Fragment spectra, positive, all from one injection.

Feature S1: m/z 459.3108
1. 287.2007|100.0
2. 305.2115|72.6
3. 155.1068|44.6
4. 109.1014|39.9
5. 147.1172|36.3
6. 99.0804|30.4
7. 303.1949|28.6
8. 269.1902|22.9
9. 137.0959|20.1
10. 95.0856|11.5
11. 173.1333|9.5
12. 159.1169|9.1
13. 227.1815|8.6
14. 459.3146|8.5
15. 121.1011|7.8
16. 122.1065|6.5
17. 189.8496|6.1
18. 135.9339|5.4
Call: Composition C28H43O5+; not identified further. Likely class: Steroids and steroid derivatives. Estimated probability 0.99. Eluted at 285 s.
Peak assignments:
95.0856: C7H11+
99.0804: C6H11O+
109.1014: C8H13+
121.1011: C9H13+
137.0959: C9H13O+
147.1172: C11H15+
155.1068: C9H15O2+
159.1169: C12H15+
173.1333: C13H17+
269.1902: C19H25O+
287.2007: C19H27O2+
303.1949: C19H27O3+
305.2115: C19H29O3+
459.3146: C28H43O5+ (precursor)

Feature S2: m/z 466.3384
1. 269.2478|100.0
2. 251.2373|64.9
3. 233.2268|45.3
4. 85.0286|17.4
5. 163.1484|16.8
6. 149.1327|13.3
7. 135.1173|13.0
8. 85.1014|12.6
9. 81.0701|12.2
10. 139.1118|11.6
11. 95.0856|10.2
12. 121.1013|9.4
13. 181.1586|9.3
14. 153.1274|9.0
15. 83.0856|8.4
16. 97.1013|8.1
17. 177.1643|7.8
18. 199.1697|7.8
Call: Likely formula C23H44O8 ([M+NH4]+, ion C23H48NO8+). Estimated probability 0.99. Eluted at 271 s.
Peak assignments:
81.0701: C6H9+
83.0856: C6H11+
85.0286: C4H5O2+
85.1014: C6H13+
95.0856: C7H11+
97.1013: C7H13+
121.1013: C9H13+
135.1173: C10H15+
139.1118: C9H15O+
149.1327: C11H17+
153.1274: C10H17O+
163.1484: C12H19+
177.1643: C13H21+
181.1586: C12H21O+
199.1697: C12H23O2+
233.2268: C17H29+
251.2373: C17H31O+
269.2478: C17H33O2+

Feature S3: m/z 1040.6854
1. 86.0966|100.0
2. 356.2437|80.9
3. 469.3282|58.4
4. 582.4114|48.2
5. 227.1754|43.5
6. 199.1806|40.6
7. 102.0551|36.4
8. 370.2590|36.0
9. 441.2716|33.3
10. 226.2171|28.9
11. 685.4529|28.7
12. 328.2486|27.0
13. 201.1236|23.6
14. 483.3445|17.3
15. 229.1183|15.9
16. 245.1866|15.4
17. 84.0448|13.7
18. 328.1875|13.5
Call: Composition C52H94N7O14+; not identified further. Likely class: Carboxylic acids and derivatives. Estimated probability 0.99. Eluted at 327 s.
Peak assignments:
84.0448: C4H6NO+
86.0966: C5H12N+
102.0551: C4H8NO2+
199.1806: C11H23N2O+
201.1236: C9H17N2O3+
226.2171: C14H28NO+
227.1754: C12H23N2O2+
229.1183: C10H17N2O4+
245.1866: C12H25N2O3+

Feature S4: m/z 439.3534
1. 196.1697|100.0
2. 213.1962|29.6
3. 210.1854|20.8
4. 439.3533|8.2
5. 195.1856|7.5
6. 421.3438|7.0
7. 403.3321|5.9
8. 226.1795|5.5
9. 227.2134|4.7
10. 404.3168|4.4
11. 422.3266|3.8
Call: Composition C25H47N2O4+; not identified further. Estimated probability 0.94. Eluted at 269 s.
Peak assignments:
195.1856: C12H23N2+
196.1697: C12H22NO+
210.1854: C13H24NO+
213.1962: C12H25N2O+
226.1795: C13H24NO2+
403.3321: C25H43N2O2+ loss of 2 H2O
404.3168: C25H42NO3+ loss of H2O + NH3
421.3438: C25H45N2O3+ loss of H2O
439.3533: C25H47N2O4+ (precursor)

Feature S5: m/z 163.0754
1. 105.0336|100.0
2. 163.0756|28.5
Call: Likely formula C10H10O2 ([M+H]+, ion C10H11O2+). Estimated probability 0.96. Eluted at 316 s.
Peak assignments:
105.0336: C7H5O+ loss of C3H6O
163.0756: C10H11O2+ (precursor)
Possible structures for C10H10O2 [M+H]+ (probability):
Allyl benzoate, C=CCOC(=O)c1ccccc1, p=0.37
Benzoylacetone, CC(=O)CC(=O)c1ccccc1, p=0.19
1-(7-methoxycyclohepta-1,3,4,6-tetraen-1-yl)ethanone, COC1=CC=C=CC=C1C(C)=O, p=0.15
something else, p=0.29

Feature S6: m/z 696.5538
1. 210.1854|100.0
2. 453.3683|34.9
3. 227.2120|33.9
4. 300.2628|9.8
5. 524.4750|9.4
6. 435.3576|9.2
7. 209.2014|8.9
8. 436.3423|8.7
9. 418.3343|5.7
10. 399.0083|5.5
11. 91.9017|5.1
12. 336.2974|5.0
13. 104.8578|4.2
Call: Unassigned. Eluted at 309 s.

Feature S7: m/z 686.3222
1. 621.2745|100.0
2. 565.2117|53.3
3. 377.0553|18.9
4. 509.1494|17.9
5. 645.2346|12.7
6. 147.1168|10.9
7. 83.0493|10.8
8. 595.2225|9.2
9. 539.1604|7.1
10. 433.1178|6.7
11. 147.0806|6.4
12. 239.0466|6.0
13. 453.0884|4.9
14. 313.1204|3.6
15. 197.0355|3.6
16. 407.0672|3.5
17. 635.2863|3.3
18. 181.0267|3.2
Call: C35H41FN9O5+ fits the precursor and fragments; [M+H]+ of C35H40FN9O5. Structure not assigned. Eluted at 328 s.
Peak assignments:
83.0493: C5H7O+
147.0806: C10H11O+
147.1168: C11H15+
239.0466: C10H8FN2O4+
453.0884: C26H14FN2O5+
621.2745: C34H34FN8O3+ loss of CH7NO2

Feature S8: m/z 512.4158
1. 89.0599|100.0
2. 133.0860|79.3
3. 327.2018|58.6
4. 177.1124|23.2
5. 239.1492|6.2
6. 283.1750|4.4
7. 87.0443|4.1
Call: Likely formula C26H54O8 ([M+NH4]+, ion C26H58NO8+). Likely class: Organooxygen compounds. Estimated probability 0.96. Eluted at 326 s.
Peak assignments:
87.0443: C4H7O2+
89.0599: C4H9O2+
133.0860: C6H13O3+
177.1124: C8H17O4+
239.1492: C10H23O6+
283.1750: C12H27O7+
327.2018: C14H31O8+
Possible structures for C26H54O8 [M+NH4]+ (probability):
Dodecylheptaglycol, CCCCCCCCCCCCOCCOCCOCCOCCOCCOCCOCCO, p=0.30
CCCCCCCCCCC(C)OCCOCCOCCOCCOCCOCCOCCO (in silico), p=0.05
something else, p=0.65

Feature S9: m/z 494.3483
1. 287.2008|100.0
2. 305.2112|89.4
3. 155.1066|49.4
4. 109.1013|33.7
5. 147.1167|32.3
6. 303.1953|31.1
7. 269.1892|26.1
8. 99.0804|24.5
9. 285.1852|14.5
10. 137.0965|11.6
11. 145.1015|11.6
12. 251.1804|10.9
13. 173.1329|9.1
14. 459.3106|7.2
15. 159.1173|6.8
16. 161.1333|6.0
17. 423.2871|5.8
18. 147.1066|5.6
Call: Likely formula C28H44O6 ([M+NH4]+, ion C28H48NO6+). Likely class: Steroids and steroid derivatives. Estimated probability 0.98. Eluted at 284 s.
Peak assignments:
99.0804: C6H11O+
109.1013: C8H13+
137.0965: C9H13O+
145.1015: C11H13+
147.1167: C11H15+
155.1066: C9H15O2+
159.1173: C12H15+
161.1333: C12H17+
173.1329: C13H17+
251.1804: C19H23+
269.1892: C19H25O+
287.2008: C19H27O2+
303.1953: C19H27O3+
305.2112: C19H29O3+
459.3106: C28H43O5+ loss of H2O + NH3

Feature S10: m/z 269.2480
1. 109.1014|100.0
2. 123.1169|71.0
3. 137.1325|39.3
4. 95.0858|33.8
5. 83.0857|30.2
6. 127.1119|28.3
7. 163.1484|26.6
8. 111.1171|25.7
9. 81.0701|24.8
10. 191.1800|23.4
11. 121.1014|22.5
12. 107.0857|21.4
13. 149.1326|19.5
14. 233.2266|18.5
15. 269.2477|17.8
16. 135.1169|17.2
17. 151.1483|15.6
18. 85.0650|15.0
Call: Likely formula C17H32O2 ([M+H]+, ion C17H33O2+). Estimated probability 0.83. Eluted at 319 s.
Peak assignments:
81.0701: C6H9+
83.0857: C6H11+
85.0650: C5H9O+
95.0858: C7H11+
107.0857: C8H11+
109.1014: C8H13+
111.1171: C8H15+
121.1014: C9H13+
123.1169: C9H15+
127.1119: C8H15O+
135.1169: C10H15+
137.1325: C10H17+
151.1483: C11H19+
191.1800: C14H23+ loss of C3H10O2
233.2266: C17H29+ loss of 2 H2O
269.2477: C17H33O2+ (precursor)

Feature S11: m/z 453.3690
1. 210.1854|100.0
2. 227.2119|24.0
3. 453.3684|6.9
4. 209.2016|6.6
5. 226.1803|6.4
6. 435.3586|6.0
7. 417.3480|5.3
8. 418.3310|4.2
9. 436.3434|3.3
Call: Ion formula probably C26H49N2O4+. Estimated probability 0.85. Eluted at 282 s.
Peak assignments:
209.2016: C13H25N2+
210.1854: C13H24NO+
226.1803: C13H24NO2+
227.2119: C13H27N2O+
417.3480: C26H45N2O2+ loss of 2 H2O
418.3310: C26H44NO3+ loss of H2O + NH3
435.3586: C26H47N2O3+ loss of H2O
453.3684: C26H49N2O4+ (precursor)

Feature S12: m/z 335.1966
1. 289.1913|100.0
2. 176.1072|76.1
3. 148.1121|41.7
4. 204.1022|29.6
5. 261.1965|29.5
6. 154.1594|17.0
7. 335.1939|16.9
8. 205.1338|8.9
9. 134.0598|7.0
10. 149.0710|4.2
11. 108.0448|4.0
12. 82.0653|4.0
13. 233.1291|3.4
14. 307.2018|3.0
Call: Likely formula C18H26N2O4 ([M+H]+, ion C18H27N2O4+). Likely class: Carboxylic acids and derivatives. Estimated probability 0.86. Eluted at 274 s.
Peak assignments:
108.0448: C6H6NO+
134.0598: C8H8NO+
148.1121: C10H14N+
149.0710: C8H9N2O+
154.1594: C10H20N+
176.1072: C11H14NO+
204.1022: C12H14NO2+
205.1338: C12H17N2O+
261.1965: C16H25N2O+ loss of C2H2O3
289.1913: C17H25N2O2+ loss of CH2O2
335.1939: C18H27N2O4+ (precursor)

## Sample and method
Sample origin: Bacillus subtilis
Instrument: Q Exactive
Preparation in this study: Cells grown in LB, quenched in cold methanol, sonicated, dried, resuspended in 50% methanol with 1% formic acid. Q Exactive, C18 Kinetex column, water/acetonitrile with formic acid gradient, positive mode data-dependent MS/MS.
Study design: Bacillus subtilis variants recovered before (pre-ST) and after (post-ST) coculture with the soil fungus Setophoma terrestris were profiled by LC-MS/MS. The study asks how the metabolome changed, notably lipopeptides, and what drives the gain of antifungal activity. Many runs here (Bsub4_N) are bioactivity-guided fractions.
Title: Bacillus-Fungus interaction IV
Keywords: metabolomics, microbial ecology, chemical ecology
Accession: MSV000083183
